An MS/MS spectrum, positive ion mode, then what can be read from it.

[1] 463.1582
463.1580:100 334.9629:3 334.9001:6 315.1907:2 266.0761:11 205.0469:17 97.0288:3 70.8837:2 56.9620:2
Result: Ion C21H28NaO10+, likely [M+Na]+ of C21H28O10; structure open. Estimated probability 0.92. tR 188 s.
Peaks:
- 463.1580: precursor
- 266.0761: C11H15NaO6+•
- 205.0469: C9H10NaO4+
- 97.0288: C5H5O2+
Ranked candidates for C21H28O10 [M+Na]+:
- COc1cc(C(O)C(CO)Oc2c(OC)cc(C(O)C(O)CO)cc2OC)ccc1O: 0.39
- something else: 0.61

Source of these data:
Organism: Quercus rubra
Instrument: Orbitrap Fusion
Sample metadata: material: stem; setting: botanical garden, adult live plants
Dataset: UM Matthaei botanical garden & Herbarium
Keywords: Plant peptides
